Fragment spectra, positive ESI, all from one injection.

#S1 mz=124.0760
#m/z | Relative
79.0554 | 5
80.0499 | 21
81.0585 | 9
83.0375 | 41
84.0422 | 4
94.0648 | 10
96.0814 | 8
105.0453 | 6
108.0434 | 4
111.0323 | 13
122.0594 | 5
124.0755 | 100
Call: C7H10NO+; most likely C7H9NO as [M+H]+. No structure assigned. Confidence 0.97. Retention 22 s.
Assigned peaks: 79.0554 = C6H7+ (loss of CH3NO) | 80.0499 = C5H6N+ (loss of C2H4O) | 94.0648 = C6H8N+ (loss of CH2O) | 96.0814 = C6H10N+ (loss of CO) | 124.0755 = C7H10NO+ (precursor)

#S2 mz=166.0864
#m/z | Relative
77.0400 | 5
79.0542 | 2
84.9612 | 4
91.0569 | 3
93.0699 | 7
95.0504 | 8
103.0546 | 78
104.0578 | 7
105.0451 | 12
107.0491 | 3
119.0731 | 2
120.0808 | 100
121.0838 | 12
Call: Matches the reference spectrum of Phenylalanine. Formula C9H11NO2, ion [M+H]+, structure C(c1ccccc1)C(N)C(=O)O. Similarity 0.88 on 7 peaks. Retention 30 s.
Assigned peaks: 79.0542 = C6H7+ (piece *c1ccccc1) | 93.0699 = C7H9+ (piece *Cc1ccccc1) | 95.0504 = C6H7O+ (loss of C3H5NO) | 103.0546 = C8H7+ (loss of CH5NO2) | 120.0808 = C8H10N+ phenylalanine immonium

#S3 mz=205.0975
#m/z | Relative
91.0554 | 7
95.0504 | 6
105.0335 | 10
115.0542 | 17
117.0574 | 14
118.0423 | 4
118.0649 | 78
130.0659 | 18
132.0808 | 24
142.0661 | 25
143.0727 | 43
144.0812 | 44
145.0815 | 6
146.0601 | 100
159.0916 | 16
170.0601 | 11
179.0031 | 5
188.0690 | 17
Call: Putatively Tryptophan (C11H12N2O2, [M+H]+): NC(Cc1c[nH]c2ccccc12)C(=O)O. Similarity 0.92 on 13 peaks. Retention 55 s.
Assigned peaks: 91.0554 = C7H7+ | 115.0542 = C9H7+ (loss of C2H6N2O2) | 118.0649 = C8H8N+ (piece *c1c[nH]c2ccccc12) | 130.0659 = C9H8N+ indolylmethyl (quinolinium) | 132.0808 = C9H10N+ (piece *Cc1c[nH]c2ccccc12) | 142.0661 = C10H8N+ (loss of CH5NO2) | 144.0812 = C10H10N+ (loss of CH3NO2) | 146.0601 = C9H8NO+ (loss of C2H5NO) | 159.0916 = C10H11N2+ tryptophan immonium | 170.0601 = C11H8NO+ (loss of H2O + NH3)

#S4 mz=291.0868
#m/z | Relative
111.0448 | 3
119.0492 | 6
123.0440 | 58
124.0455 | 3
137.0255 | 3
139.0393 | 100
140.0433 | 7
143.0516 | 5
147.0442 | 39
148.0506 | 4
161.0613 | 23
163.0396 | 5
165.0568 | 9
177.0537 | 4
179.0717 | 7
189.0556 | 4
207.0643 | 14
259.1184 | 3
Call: Putatively epicatechin (C15H14O6, [M+H]+): Oc1cc(O)c2c(c1)OC(c1ccc(O)c(O)c1)C(O)C2 The spectrum does not separate it from 3`,4,4`,5,7-Pentahydroxyflavan (Oc1cc(O)c2c(c1)OC(c1ccc(O)c(O)c1)CC2O). Retention 95 s.
Assigned peaks: 111.0448 = C6H7O2+ | 119.0492 = C8H7O+ | 123.0440 = C7H7O2+ | 139.0393 = C7H7O3+ | 147.0442 = C9H7O2+ | 161.0613 = C10H9O2+ | 163.0396 = C9H7O3+ | 165.0568 = C9H9O3+ | 179.0717 = C10H11O3+ | 189.0556 = C11H9O3+ | 207.0643 = C11H11O4+ (loss of C4H4O2)

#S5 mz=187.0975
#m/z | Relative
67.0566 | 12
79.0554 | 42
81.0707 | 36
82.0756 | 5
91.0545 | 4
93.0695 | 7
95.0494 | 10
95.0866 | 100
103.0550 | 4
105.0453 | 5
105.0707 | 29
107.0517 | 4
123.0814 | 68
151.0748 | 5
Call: C9H15O4+; most likely C9H14O4 as [M+H]+. No structure assigned. Confidence 0.99. Retention 159 s.
Assigned peaks: 79.0554 = C6H7+ | 81.0707 = C6H9+ | 91.0545 = C7H7+ (loss of C2H8O4) | 93.0695 = C7H9+ (loss of C2H6O4) | 95.0494 = C6H7O+ (loss of C3H8O3) | 95.0866 = C7H11+ (loss of C2H4O4) | 103.0550 = C8H7+ (loss of CH8O4) | 105.0707 = C8H9+ (loss of CH6O4) | 123.0814 = C8H11O+ (loss of CH2O2 + H2O) | 151.0748 = C9H11O2+ (loss of 2 H2O)

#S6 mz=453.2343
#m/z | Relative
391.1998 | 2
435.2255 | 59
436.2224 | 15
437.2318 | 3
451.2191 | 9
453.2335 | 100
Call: C19H34N4NaO7+; most likely C19H34N4O7 as [M+Na]+. No structure assigned. Another ion of the same compound would help confirm this. Confidence 0.91. Retention 172 s.
Assigned peaks: 435.2255 = C19H32N4NaO6+ (loss of H2O) | 453.2335 = C19H34N4NaO7+ (precursor)

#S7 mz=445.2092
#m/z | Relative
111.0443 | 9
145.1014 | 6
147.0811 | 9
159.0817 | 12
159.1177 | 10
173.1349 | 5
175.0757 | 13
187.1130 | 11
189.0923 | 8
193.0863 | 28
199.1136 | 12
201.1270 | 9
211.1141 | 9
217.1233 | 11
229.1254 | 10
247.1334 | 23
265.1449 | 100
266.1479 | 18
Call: Level 2: C21H32O10 | [M+H]+ | CC(C=CC1(O)C2(C)COC1(C)CC(OC1OC(CO)C(O)C(O)C1O)C2)=CC(=O)O Isomers are not excluded. Retention 173 s.
Assigned peaks: 111.0443 = C6H7O2+ | 145.1014 = C11H13+ | 147.0811 = C10H11O+ | 159.0817 = C11H11O+ | 159.1177 = C12H15+ | 175.0757 = C11H11O2+ | 187.1130 = C13H15O+ | 189.0923 = C12H13O2+ | 193.0863 = C11H13O3+ | 199.1136 = C14H15O+ | 201.1270 = C14H17O+ | 211.1141 = C15H15O+ | 217.1233 = C14H17O2+ | 229.1254 = C15H17O2+ | 247.1334 = C15H19O3+ | 265.1449 = C15H21O4+

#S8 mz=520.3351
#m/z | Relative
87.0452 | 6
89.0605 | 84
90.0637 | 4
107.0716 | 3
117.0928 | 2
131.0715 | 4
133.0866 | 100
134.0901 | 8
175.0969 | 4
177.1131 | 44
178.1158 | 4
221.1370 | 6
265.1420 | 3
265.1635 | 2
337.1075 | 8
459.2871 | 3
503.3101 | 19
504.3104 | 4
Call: Neutral formula C22H46O12 ([M+NH4]+); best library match undecaethylene glycol, SMILES OCCOCCOCCOCCOCCOCCOCCOCCOCCOCCOCCO. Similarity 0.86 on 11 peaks. Retention 193 s.
Assigned peaks: 87.0452 = C4H7O2+ | 89.0605 = C4H9O2+ (piece *CCOCCO) | 131.0715 = C6H11O3+ | 133.0866 = C6H13O3+ (piece *CCOCCOCCO) | 175.0969 = C8H15O4+ | 177.1131 = C8H17O4+ (piece *CCOCCOCCOCCO) | 503.3101 = C22H47O12+ (loss of NH3)

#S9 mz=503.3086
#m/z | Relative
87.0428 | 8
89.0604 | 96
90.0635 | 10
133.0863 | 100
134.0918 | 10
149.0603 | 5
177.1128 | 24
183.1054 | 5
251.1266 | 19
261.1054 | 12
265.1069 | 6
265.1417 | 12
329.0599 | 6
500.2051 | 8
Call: Putatively undecaethylene glycol (C22H46O12, [M+H]+): OCCOCCOCCOCCOCCOCCOCCOCCOCCOCCOCCO. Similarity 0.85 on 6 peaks. Possibly an in-source product of S8. Retention 193 s.
Assigned peaks: 89.0604 = C4H9O2+ (piece *CCOCCO) | 133.0863 = C6H13O3+ (piece *CCOCCOCCO) | 177.1128 = C8H17O4+ (piece *CCOCCOCCOCCO)

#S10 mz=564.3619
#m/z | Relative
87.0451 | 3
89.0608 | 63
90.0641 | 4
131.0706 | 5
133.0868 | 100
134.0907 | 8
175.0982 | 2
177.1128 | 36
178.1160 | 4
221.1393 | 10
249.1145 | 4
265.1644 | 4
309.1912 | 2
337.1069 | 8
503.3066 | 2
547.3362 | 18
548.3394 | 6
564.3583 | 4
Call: Putatively dodecaethylene glycol (C24H50O13, [M+NH4]+): OCCOCCOCCOCCOCCOCCOCCOCCOCCOCCOCCOCCO. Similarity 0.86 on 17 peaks. Retention 198 s.
Assigned peaks: 87.0451 = C4H7O2+ | 89.0608 = C4H9O2+ (piece *CCOCCO) | 131.0706 = C6H11O3+ | 133.0868 = C6H13O3+ (piece *CCOCCOCCO) | 175.0982 = C8H15O4+ | 177.1128 = C8H17O4+ (piece *CCOCCOCCOCCO) | 221.1393 = C10H21O5+ (piece *CCOCCOCCOCCOCCO) | 265.1644 = C12H25O6+ (piece *CCOCCOCCOCCOCCOCCO) | 309.1912 = C14H29O7+ (piece *CCOCCOCCOCCOCCOCCOCCO) | 503.3066 = C22H47O12+ (piece *OCCOCCOCCOCCOCCOCCOCCOCCOCCOCCOCCO) | 547.3362 = C24H51O13+ (loss of NH3) | 564.3583 = C24H54NO13+ (precursor)

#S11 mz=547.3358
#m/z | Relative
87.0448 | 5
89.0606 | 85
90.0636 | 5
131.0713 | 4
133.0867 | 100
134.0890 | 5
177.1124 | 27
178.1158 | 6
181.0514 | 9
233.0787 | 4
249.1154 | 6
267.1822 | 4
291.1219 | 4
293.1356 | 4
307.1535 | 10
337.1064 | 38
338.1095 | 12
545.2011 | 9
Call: Composition C24H51O13+; not identified further. Class: Organooxygen compounds. Confidence 1.00. Co-elutes with S10, which gives this ion as a fragment: possibly formed in the source. Retention 198 s.
Assigned peaks: 87.0448 = C4H7O2+ | 89.0606 = C4H9O2+ | 131.0713 = C6H11O3+ | 133.0867 = C6H13O3+ | 177.1124 = C8H17O4+ | 181.0514 = C9H9O4+ | 249.1154 = C14H17O4+ | 267.1822 = C12H27O6+

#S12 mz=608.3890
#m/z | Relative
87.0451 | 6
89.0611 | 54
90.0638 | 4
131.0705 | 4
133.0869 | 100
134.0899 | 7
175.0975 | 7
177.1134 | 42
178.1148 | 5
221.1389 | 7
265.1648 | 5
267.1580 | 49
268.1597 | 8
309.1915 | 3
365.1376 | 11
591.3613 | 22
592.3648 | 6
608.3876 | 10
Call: Tentative: HO-PEG13-OH (C26H54O14, [M+NH4]+), OCCOCCOCCOCCOCCOCCOCCOCCOCCOCCOCCOCCOCCO, or a close isomer. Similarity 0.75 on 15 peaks. Retention 203 s.
Assigned peaks: 87.0451 = C4H7O2+ | 89.0611 = C4H9O2+ | 133.0869 = C6H13O3+ | 177.1134 = C8H17O4+ | 221.1389 = C10H21O5+ | 265.1648 = C12H25O6+ | 309.1915 = C14H29O7+ | 608.3876 = C26H58NO14+ (precursor)

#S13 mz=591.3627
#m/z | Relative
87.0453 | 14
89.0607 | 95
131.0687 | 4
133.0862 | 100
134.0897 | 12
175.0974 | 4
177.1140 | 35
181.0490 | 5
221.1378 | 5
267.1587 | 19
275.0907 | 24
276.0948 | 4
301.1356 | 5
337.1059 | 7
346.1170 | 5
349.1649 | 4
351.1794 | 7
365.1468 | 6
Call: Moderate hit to HO-PEG13-OH, OCCOCCOCCOCCOCCOCCOCCOCCOCCOCCOCCOCCOCCO; C26H54O14 as [M+H]+. The formula is firmer than the structure. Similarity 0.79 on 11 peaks. Co-elutes with S12, which gives this ion as a fragment: possibly formed in the source. Retention 204 s.
Assigned peaks: 87.0453 = C4H7O2+ | 89.0607 = C4H9O2+ | 133.0862 = C6H13O3+ | 175.0974 = C8H15O4+ | 177.1140 = C8H17O4+ | 221.1378 = C10H21O5+

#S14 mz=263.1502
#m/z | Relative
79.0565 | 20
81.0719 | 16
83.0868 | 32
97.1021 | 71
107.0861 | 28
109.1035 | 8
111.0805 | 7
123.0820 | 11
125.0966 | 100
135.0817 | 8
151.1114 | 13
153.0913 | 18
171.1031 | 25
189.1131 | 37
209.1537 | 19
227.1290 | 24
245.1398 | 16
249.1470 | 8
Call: Level 3: C12H22O6 | [M+H]+ | MG 9:1;O2 or isomer. Retention 206 s.
Assigned peaks: 83.0868 = C6H11+ | 97.1021 = C7H13+ | 107.0861 = C8H11+ | 111.0805 = C7H11O+ | 125.0966 = C8H13O+ | 135.0817 = C9H11O+ | 153.0913 = C9H13O2+ | 171.1031 = C9H15O3+ (loss of C3H8O3) | 189.1131 = C9H17O4+ (loss of C3H6O2) | 227.1290 = C12H19O4+ (loss of 2 H2O) | 245.1398 = C12H21O5+ (loss of H2O)

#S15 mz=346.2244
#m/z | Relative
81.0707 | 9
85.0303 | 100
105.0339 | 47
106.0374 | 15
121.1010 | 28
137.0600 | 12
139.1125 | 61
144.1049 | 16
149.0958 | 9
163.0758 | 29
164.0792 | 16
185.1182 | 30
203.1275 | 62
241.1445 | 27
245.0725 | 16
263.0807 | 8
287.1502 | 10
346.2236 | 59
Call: Composition C17H32NO6+; not identified further. Confidence 1.00. Retention 208 s.
Assigned peaks: 81.0707 = C6H9+ | 85.0303 = C4H5O2+ | 105.0339 = C7H5O+ | 121.1010 = C9H13+ | 137.0600 = C8H9O2+ | 139.1125 = C9H15O+ | 149.0958 = C10H13O+ | 163.0758 = C10H11O2+ | 185.1182 = C10H17O3+ | 203.1275 = C10H19O4+ | 241.1445 = C13H21O4+ | 287.1502 = C14H23O6+ (loss of C3H9N) | 346.2236 = C17H32NO6+ (precursor)

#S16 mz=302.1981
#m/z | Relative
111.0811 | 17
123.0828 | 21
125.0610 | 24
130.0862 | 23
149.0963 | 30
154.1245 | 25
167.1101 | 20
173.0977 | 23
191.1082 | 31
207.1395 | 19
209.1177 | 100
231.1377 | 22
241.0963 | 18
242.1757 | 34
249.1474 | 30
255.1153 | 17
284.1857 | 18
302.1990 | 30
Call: Composition C15H28NO5+; not identified further. Confidence 0.93. Retention 215 s.
Assigned peaks: 111.0811 = C7H11O+ | 125.0610 = C7H9O2+ | 149.0963 = C10H13O+ | 154.1245 = C9H16NO+ | 173.0977 = C12H13O+ | 191.1082 = C12H15O2+ | 207.1395 = C13H19O2+ (loss of C2H9NO3) | 209.1177 = C12H17O3+ (loss of C3H11NO2) | 231.1377 = C15H19O2+ (loss of H9NO3) | 242.1757 = C13H24NO3+ (loss of C2H4O2) | 249.1474 = C15H21O3+ (loss of 2 H2O + NH3) | 284.1857 = C15H26NO4+ (loss of H2O) | 302.1990 = C15H28NO5+ (precursor)

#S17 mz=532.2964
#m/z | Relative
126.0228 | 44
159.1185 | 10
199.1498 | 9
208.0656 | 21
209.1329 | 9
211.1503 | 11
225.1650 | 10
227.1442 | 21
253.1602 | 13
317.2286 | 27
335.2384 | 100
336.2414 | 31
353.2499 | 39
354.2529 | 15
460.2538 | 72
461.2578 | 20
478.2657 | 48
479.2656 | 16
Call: C26H46NO8S+; most likely C26H45NO8S as [M+H]+. No structure assigned. Confidence 0.98. Retention 230 s.
Structure candidates for C26H45NO8S [M+H]+, most likely first: CC(CCC(=O)NCCS(=O)(=O)O)C1CCC2(O)C3C(O)CC4CC(O)CC(O)C4(C)C3CCC12C 0.04 | CC(CCC(=O)NCCS(=O)(=O)O)C1CCC2C3C(O)C(O)C4CC(O)CCC4(C)C3CC(O)C12C (in silico) 0.03 | CC(CCC(=O)NCCS(=O)(=O)O)C1CCC2C3C(O)CC4CC(O)CC(O)C4(C)C3CC(O)C12C (in silico) 0.03 | not listed 0.90
Assigned peaks: 126.0228 = C2H8NO3S+ | 159.1185 = C12H15+ | 199.1498 = C15H19+ | 208.0656 = C7H14NO4S+ | 209.1329 = C16H17+ | 211.1503 = C16H19+ | 225.1650 = C17H21+ | 227.1442 = C16H19O+ | 253.1602 = C18H21O+ | 335.2384 = C24H31O+ | 460.2538 = C26H38NO4S+ (loss of H8O4) | 478.2657 = C26H40NO5S+ (loss of 3 H2O) | 479.2656 = C23H43O8S+ (loss of C3H3N)

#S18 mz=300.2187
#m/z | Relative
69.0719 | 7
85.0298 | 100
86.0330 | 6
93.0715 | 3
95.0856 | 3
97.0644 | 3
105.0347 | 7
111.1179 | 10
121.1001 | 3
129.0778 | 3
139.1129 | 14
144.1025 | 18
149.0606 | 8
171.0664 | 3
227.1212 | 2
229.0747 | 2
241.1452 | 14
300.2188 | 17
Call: Lipid: CAR 9:1 (C16H29NO4, [M+H]+). Retention 242 s.
Assigned peaks: 85.0298 = C4H5O2+ | 105.0347 = C7H5O+ | 111.1179 = C8H15+ | 139.1129 = C9H15O+ | 144.1025 = C7H14NO2+ | 149.0606 = C9H9O2+ | 241.1452 = C13H21O4+ (loss of C3H9N) | 300.2188 = C16H30NO4+ (precursor)

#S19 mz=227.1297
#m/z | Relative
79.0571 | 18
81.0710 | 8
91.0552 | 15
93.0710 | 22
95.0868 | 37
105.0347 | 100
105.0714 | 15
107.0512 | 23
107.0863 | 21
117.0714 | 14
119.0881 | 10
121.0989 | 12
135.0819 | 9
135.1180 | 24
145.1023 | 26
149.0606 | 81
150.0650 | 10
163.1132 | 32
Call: C12H19O4+; most likely C12H18O4 as [M+H]+. No structure assigned. Confidence 0.94. Retention 248 s.
Assigned peaks: 81.0710 = C6H9+ | 91.0552 = C7H7+ | 93.0710 = C7H9+ | 95.0868 = C7H11+ | 105.0347 = C7H5O+ | 105.0714 = C8H9+ | 107.0863 = C8H11+ | 117.0714 = C9H9+ | 135.0819 = C9H11O+ (loss of C3H8O3) | 135.1180 = C10H15+ (loss of C2H4O4) | 145.1023 = C11H13+ (loss of CH6O4) | 149.0606 = C9H9O2+ (loss of C3H10O2) | 163.1132 = C11H15O+ (loss of CH2O2 + H2O)

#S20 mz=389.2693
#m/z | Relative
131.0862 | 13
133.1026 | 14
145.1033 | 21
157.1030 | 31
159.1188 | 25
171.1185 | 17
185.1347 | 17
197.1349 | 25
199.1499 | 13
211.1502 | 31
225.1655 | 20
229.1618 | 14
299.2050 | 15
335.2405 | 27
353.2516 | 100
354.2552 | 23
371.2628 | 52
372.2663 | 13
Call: Neutral formula C24H40O6 ([M+H-2H2O]+); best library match 3alpha,6beta,7beta,12alpha-Tetrahydroxy-5beta-cholan-24-oic Acid, SMILES CC(CCC(=O)O)C1CCC2C3C(O)C(O)C4CC(O)CCC4(C)C3CC(O)C12C. Alternative with the same formula: 1beta-Hydroxycholic acid (CC(CCC(=O)O)C1CCC2C3C(O)CC4CC(O)CC(O)C4(C)C3CC(O)C12C). Retention 252 s.
Assigned peaks: 131.0862 = C10H11+ | 133.1026 = C10H13+ | 145.1033 = C11H13+ | 157.1030 = C12H13+ | 159.1188 = C12H15+ | 171.1185 = C13H15+ | 185.1347 = C14H17+ | 197.1349 = C15H17+ | 199.1499 = C15H19+ | 211.1502 = C16H19+ | 225.1655 = C17H21+ | 229.1618 = C16H21O+ | 335.2405 = C24H31O+ (loss of 3 H2O) | 353.2516 = C24H33O2+ (loss of 2 H2O)

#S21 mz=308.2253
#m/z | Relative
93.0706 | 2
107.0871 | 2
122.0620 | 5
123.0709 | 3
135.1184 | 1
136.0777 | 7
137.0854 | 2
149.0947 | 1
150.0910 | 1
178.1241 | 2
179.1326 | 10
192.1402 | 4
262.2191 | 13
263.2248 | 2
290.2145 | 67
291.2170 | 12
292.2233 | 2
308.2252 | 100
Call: C18H30NO3+; most likely C18H29NO3 as [M+H]+. No structure assigned. Class: Pyridines and derivatives. Confidence 0.98. Retention 255 s.
Assigned peaks: 122.0620 = C7H8NO+ | 136.0777 = C8H10NO+ | 192.1402 = C12H18NO+ | 262.2191 = C17H28NO+ (loss of CH2O2) | 290.2145 = C18H28NO2+ (loss of H2O) | 308.2252 = C18H30NO3+ (precursor)

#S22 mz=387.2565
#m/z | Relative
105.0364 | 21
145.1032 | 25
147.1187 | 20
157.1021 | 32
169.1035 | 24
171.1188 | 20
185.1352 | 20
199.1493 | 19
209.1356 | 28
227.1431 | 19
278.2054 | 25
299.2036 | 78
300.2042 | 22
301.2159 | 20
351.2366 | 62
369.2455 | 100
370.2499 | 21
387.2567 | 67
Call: Best ion formula, uncertain: C24H35O4+. Confidence 0.76. Retention 260 s.
Assigned peaks: 145.1032 = C11H13+ | 147.1187 = C11H15+ | 157.1021 = C12H13+ | 171.1188 = C13H15+ | 199.1493 = C15H19+ | 227.1431 = C16H19O+ | 299.2036 = C20H27O2+ (loss of C4H8O2) | 301.2159 = C20H29O2+ (loss of C4H6O2) | 351.2366 = C24H31O2+ (loss of 2 H2O) | 369.2455 = C24H33O3+ (loss of H2O) | 387.2567 = C24H35O4+ (precursor)

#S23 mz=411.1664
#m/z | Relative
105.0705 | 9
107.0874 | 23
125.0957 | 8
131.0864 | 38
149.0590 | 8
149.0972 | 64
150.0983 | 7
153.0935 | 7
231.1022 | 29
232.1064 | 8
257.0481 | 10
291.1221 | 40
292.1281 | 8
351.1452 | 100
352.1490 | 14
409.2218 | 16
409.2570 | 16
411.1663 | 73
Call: C18H28NaO9+; most likely C18H28O9 as [M+Na]+. No structure assigned. Confidence 0.93. Retention 264 s.
Assigned peaks: 105.0705 = C8H9+ | 107.0874 = C8H11+ | 131.0864 = C10H11+ | 149.0972 = C10H13O+ | 231.1022 = C12H16NaO3+ | 411.1663 = C18H28NaO9+ (precursor)

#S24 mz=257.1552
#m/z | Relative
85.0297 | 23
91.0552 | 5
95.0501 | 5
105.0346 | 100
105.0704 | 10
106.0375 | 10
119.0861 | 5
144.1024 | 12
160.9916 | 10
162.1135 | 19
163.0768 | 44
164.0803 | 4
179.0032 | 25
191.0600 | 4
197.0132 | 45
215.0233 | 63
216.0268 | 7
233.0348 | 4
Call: Composition C17H21O2+; not identified further. Confidence 0.98. Retention 279 s.
Assigned peaks: 85.0297 = C4H5O2+ | 91.0552 = C7H7+ | 95.0501 = C6H7O+ | 105.0346 = C7H5O+ | 105.0704 = C8H9+ | 119.0861 = C9H11+ | 163.0768 = C10H11O2+ (loss of C7H10)

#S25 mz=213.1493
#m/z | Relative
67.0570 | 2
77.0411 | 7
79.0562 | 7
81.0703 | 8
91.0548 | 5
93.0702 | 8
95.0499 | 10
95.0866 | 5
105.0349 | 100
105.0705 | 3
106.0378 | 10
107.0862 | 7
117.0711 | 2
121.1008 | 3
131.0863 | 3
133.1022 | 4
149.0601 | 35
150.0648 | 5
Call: Composition C12H21O3+; not identified further. Confidence 0.99. Retention 281 s.
Assigned peaks: 81.0703 = C6H9+ | 91.0548 = C7H7+ | 93.0702 = C7H9+ | 95.0499 = C6H7O+ | 95.0866 = C7H11+ | 105.0349 = C7H5O+ | 107.0862 = C8H11+ | 133.1022 = C10H13+ (loss of C2H8O3)

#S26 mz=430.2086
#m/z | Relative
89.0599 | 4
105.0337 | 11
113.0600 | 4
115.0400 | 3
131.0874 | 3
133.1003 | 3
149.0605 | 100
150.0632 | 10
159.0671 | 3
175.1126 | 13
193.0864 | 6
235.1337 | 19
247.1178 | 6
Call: C20H32NO9+; most likely C20H28O9 as [M+NH4]+. No structure assigned. Class: Benzene and substituted derivatives. Confidence 0.92. Retention 286 s.
Assigned peaks: 105.0337 = C7H5O+ | 113.0600 = C6H9O2+ | 149.0605 = C9H9O2+ | 175.1126 = C12H15O+ | 193.0864 = C11H13O3+ | 235.1337 = C14H19O3+ | 247.1178 = C11H19O6+

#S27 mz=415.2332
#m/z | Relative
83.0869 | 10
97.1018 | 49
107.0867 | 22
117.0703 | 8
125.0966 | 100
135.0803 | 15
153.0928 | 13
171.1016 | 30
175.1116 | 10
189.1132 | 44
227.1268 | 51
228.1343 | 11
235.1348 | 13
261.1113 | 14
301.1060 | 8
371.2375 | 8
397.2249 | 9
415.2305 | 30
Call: Composition C21H35O8+; not identified further. Confidence 0.96. Retention 292 s.
Assigned peaks: 83.0869 = C6H11+ | 97.1018 = C7H13+ | 107.0867 = C8H11+ | 117.0703 = C9H9+ | 125.0966 = C8H13O+ | 135.0803 = C9H11O+ | 153.0928 = C9H13O2+ | 171.1016 = C9H15O3+ | 175.1116 = C12H15O+ | 189.1132 = C9H17O4+ | 227.1268 = C12H19O4+ | 235.1348 = C14H19O3+ | 397.2249 = C21H33O7+ (loss of H2O) | 415.2305 = C21H35O8+ (precursor)

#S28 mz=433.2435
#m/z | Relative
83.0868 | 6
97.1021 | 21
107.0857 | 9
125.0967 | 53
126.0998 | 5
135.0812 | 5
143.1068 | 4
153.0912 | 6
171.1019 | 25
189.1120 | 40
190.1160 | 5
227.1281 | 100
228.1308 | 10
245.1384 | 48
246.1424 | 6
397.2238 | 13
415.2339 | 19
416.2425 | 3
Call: Best ion formula, uncertain: C21H37O9+. Retention 292 s.
Assigned peaks: 83.0868 = C6H11+ | 97.1021 = C7H13+ | 107.0857 = C8H11+ | 125.0967 = C8H13O+ | 135.0812 = C9H11O+ | 143.1068 = C8H15O2+ | 153.0912 = C9H13O2+ | 171.1019 = C9H15O3+ | 189.1120 = C9H17O4+ | 227.1281 = C12H19O4+ | 245.1384 = C12H21O5+ | 397.2238 = C21H33O7+ (loss of 2 H2O) | 415.2339 = C21H35O8+ (loss of H2O)

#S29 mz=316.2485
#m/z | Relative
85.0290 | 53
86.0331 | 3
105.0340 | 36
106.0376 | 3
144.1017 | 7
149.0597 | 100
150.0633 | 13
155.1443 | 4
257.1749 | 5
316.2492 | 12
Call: Lipid: CAR 10:0 (C17H33NO4, [M+H]+). Retention 298 s.
Assigned peaks: 85.0290 = C4H5O2+ | 105.0340 = C7H5O+ | 144.1017 = C7H14NO2+ | 149.0597 = C9H9O2+ | 257.1749 = C14H25O4+ (loss of C3H9N) | 316.2492 = C17H34NO4+ (precursor)

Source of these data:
Organism or sample type: Homo sapiens
MS platform: maXis
Study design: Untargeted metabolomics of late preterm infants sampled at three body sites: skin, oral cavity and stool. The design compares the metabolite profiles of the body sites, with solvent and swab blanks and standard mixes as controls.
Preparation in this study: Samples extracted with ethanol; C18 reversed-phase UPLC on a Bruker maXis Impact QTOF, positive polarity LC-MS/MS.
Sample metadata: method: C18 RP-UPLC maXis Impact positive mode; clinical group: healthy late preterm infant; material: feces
